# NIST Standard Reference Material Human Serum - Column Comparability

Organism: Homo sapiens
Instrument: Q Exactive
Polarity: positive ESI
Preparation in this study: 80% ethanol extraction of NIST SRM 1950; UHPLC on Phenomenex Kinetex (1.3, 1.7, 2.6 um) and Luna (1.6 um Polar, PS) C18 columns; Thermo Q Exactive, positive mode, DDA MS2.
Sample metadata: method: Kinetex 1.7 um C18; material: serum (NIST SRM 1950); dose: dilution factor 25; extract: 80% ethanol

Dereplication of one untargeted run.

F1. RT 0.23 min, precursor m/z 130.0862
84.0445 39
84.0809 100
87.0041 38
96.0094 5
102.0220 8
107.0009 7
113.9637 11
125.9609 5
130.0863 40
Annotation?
C6H12NO2+; most likely C6H11NO2 as [M+H]+. No structure assigned. Estimated probability 0.93.
Candidates for C6H11NO2 [M+H]+, with the chance of each: Pipecolic acid, O=C(O)C1CCCCN1: 33%; N-Methyl-L-proline, CN1CCCC1C(=O)O: 4%; 4-Methyl-2-pyroolidine carboxylic acid, CC1CNC(C(=O)O)C1: 4%; not listed: 59%
Annotated peaks: m/z 84.0445 C4H6NO+ (loss of C2H6O); m/z 84.0809 C5H10N+ (loss of CH2O2); m/z 130.0863 C6H12NO2+ (precursor)

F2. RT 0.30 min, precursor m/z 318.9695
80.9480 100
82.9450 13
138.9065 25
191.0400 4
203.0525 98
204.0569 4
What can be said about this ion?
Unassigned.

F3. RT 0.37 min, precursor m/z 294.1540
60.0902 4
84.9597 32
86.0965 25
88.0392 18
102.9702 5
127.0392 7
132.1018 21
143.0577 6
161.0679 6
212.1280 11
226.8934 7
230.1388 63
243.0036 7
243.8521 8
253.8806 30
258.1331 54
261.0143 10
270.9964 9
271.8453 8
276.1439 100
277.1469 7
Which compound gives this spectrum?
C12H24NO7+; most likely C12H23NO7 as [M+H]+. No structure assigned. Estimated probability 0.94.
Annotated peaks: m/z 86.0965 C5H12N+; m/z 88.0392 C3H6NO2+; m/z 127.0392 C6H7O3+; m/z 132.1018 C6H14NO2+; m/z 212.1280 C11H18NO3+ (loss of CH6O4); m/z 230.1388 C11H20NO4+ (loss of CH2O2 + H2O); m/z 258.1331 C12H20NO5+ (loss of 2 H2O); m/z 276.1439 C12H22NO6+ (loss of H2O)

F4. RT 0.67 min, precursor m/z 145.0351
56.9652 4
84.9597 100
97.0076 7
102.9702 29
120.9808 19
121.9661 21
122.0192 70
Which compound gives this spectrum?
No annotation.

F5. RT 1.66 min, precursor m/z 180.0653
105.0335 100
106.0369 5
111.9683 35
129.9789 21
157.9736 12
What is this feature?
Composition C9H10NO3+; not identified further. Likely class: Benzene and substituted derivatives. Estimated probability 1.00.
Annotated peaks: m/z 105.0335 C7H5O+ (loss of C2H5NO2)

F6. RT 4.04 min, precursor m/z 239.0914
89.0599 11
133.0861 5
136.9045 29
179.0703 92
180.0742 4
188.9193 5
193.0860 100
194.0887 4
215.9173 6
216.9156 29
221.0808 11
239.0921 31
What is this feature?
C12H15O5+; most likely C12H14O5 as [M+H]+. No structure assigned. Estimated probability 0.94.
Candidates for C12H14O5 [M+H]+, with the chance of each: 3-carboxy-4-methyl-5-propylene-2-furanpropanoic acid, CC=Cc1oc(CCC(=O)O)c(C(=O)O)c1C: 35%; 3,4-dimethyl-5-carboxyethyl-2-furanacrylic acid, Cc1c(C=CC(=O)O)oc(CCC(=O)O)c1C: 14%; CC1=CC(=O)C(CC(=O)O)(CC(=O)O)C(C)=C1: 4%; CC1=CC=C(C)C(CC(=O)O)(CC(=O)O)C1=O: 3%; not listed: 44%
Annotated peaks: m/z 89.0599 C4H9O2+; m/z 179.0703 C10H11O3+ (loss of C2H4O2); m/z 193.0860 C11H13O3+ (loss of CH2O2); m/z 221.0808 C12H13O4+ (loss of H2O); m/z 239.0921 C12H15O5+ (precursor)

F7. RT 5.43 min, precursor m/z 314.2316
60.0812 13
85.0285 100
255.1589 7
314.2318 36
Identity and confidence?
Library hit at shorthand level: CAR 10:1 | C17H32NO4 | [M]+.
Annotated peaks: m/z 60.0812 C3H10N+; m/z 85.0285 C4H5O2+; m/z 255.1589 C14H23O4+ (loss of C3H9N); m/z 314.2318 C17H32NO4+ (precursor)

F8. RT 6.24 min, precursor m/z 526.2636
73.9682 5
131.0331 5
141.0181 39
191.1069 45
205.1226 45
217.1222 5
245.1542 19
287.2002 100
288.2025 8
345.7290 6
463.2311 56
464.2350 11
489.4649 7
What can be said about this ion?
C26H40NO10+; most likely C26H36O10 as [M+NH4]+. No structure assigned. Estimated probability 0.93.
Annotated peaks: m/z 131.0331 C5H7O4+; m/z 141.0181 C6H5O4+; m/z 191.1069 C12H15O2+; m/z 205.1226 C13H17O2+; m/z 217.1222 C14H17O2+; m/z 245.1542 C16H21O2+; m/z 287.2002 C19H27O2+; m/z 463.2311 C25H35O8+ (loss of CH5NO2)

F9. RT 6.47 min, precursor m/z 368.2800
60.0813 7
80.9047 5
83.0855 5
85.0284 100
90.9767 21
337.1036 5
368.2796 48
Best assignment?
Composition C21H38NO4+; not identified further. Estimated probability 1.00.
Annotated peaks: m/z 60.0813 C3H10N+; m/z 83.0855 C6H11+; m/z 85.0284 C4H5O2+; m/z 368.2796 C21H38NO4+ (precursor)

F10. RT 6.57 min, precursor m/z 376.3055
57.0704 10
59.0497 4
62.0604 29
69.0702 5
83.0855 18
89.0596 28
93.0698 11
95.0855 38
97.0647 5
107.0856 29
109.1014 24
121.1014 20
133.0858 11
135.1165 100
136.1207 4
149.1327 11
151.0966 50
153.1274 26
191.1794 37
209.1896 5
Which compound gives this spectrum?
Composition C20H42NO5+; not identified further. Estimated probability 0.93.
Annotated peaks: m/z 57.0704 C4H9+; m/z 59.0497 C3H7O+; m/z 69.0702 C5H9+; m/z 83.0855 C6H11+; m/z 93.0698 C7H9+; m/z 95.0855 C7H11+; m/z 97.0647 C6H9O+; m/z 107.0856 C8H11+; m/z 109.1014 C8H13+; m/z 121.1014 C9H13+; m/z 135.1165 C10H15+; m/z 149.1327 C11H17+; m/z 151.0966 C6H15O4+; m/z 153.1274 C10H17O+; m/z 191.1794 C14H23+

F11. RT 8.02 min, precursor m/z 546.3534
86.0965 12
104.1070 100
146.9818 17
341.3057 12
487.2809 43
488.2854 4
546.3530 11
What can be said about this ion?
Composition C26H54NNaO7P+; not identified further. Likely class: Glycerophospholipids. Estimated probability 1.00.
Annotated peaks: m/z 86.0965 C5H12N+; m/z 104.1070 C5H14NO+; m/z 146.9818 C2H5NaO4P+; m/z 341.3057 C21H41O3+; m/z 487.2809 C23H45NaO7P+ (loss of C3H9N); m/z 546.3530 C26H54NNaO7P+ (precursor)

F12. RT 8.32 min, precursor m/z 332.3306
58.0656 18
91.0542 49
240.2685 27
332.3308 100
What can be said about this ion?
Composition C23H42N+; not identified further. Estimated probability 1.00.
Annotated peaks: m/z 58.0656 C3H8N+; m/z 91.0542 C7H7+; m/z 240.2685 C16H34N+ (loss of C7H8); m/z 332.3308 C23H42N+ (precursor)

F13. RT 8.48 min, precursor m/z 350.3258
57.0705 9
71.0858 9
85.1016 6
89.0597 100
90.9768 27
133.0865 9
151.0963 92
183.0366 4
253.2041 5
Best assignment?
C19H44NO4+; most likely C19H40O4 as [M+NH4]+. No structure assigned. Estimated probability 0.93.
Candidates for C19H40O4 [M+NH4]+, with the chance of each: 2-[2-(2-tridecoxyethoxy)ethoxy]ethanol, CCCCCCCCCCCCCOCCOCCOCCO: 50%; 2-[2-(2-tridecan-2-yloxyethoxy)ethoxy]ethanol, CCCCCCCCCCCC(C)OCCOCCOCCO: 9%; not listed: 41%
Annotated peaks: m/z 57.0705 C4H9+; m/z 71.0858 C5H11+; m/z 85.1016 C6H13+; m/z 151.0963 C6H15O4+

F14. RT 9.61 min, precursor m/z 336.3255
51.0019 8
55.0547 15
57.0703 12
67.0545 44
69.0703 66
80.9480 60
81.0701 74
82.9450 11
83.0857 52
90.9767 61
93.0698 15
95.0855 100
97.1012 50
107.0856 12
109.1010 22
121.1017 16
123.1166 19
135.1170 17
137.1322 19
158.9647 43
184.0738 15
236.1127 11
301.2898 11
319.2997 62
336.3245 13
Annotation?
Composition C22H42NO+; not identified further. Estimated probability 0.99.
Annotated peaks: m/z 55.0547 C4H7+; m/z 57.0703 C4H9+; m/z 67.0545 C5H7+; m/z 69.0703 C5H9+; m/z 81.0701 C6H9+; m/z 83.0857 C6H11+; m/z 93.0698 C7H9+; m/z 95.0855 C7H11+; m/z 97.1012 C7H13+; m/z 107.0856 C8H11+; m/z 109.1010 C8H13+; m/z 121.1017 C9H13+; m/z 123.1166 C9H15+; m/z 135.1170 C10H15+; m/z 137.1322 C10H17+; m/z 301.2898 C22H37+ (loss of H2O + NH3); m/z 319.2997 C22H39O+ (loss of NH3); m/z 336.3245 C22H42NO+ (precursor)

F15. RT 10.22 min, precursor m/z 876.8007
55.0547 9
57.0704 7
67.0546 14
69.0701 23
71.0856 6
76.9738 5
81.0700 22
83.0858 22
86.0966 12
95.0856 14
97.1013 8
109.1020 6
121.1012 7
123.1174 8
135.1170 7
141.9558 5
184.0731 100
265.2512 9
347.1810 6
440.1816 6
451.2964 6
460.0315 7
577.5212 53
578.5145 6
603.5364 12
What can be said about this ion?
The ion is best explained as C55H106NO6+.
Annotated peaks: m/z 55.0547 C4H7+; m/z 57.0704 C4H9+; m/z 67.0546 C5H7+; m/z 69.0701 C5H9+; m/z 71.0856 C5H11+; m/z 81.0700 C6H9+; m/z 83.0858 C6H11+; m/z 86.0966 C5H12N+; m/z 95.0856 C7H11+; m/z 97.1013 C7H13+; m/z 109.1020 C8H13+; m/z 121.1012 C9H13+; m/z 123.1174 C9H15+; m/z 135.1170 C10H15+; m/z 184.0731 C9H12O4+•; m/z 577.5212 C37H69O4+; m/z 578.5145 C36H68NO4+; m/z 603.5364 C39H71O4+

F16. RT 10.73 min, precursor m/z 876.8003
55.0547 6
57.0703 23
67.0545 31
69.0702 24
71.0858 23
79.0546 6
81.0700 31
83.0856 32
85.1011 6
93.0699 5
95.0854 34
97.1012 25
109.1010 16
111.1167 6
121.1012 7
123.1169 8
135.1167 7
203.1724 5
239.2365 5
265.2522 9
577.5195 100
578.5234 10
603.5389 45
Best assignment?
Ion formula probably C55H106NO6+.
Annotated peaks: m/z 55.0547 C4H7+; m/z 57.0703 C4H9+; m/z 67.0545 C5H7+; m/z 69.0702 C5H9+; m/z 71.0858 C5H11+; m/z 79.0546 C6H7+; m/z 81.0700 C6H9+; m/z 83.0856 C6H11+; m/z 85.1011 C6H13+; m/z 93.0699 C7H9+; m/z 95.0854 C7H11+; m/z 97.1012 C7H13+; m/z 109.1010 C8H13+; m/z 111.1167 C8H15+; m/z 121.1012 C9H13+; m/z 123.1169 C9H15+; m/z 135.1167 C10H15+; m/z 239.2365 C16H31O+; m/z 265.2522 C18H33O+; m/z 577.5195 C37H69O4+
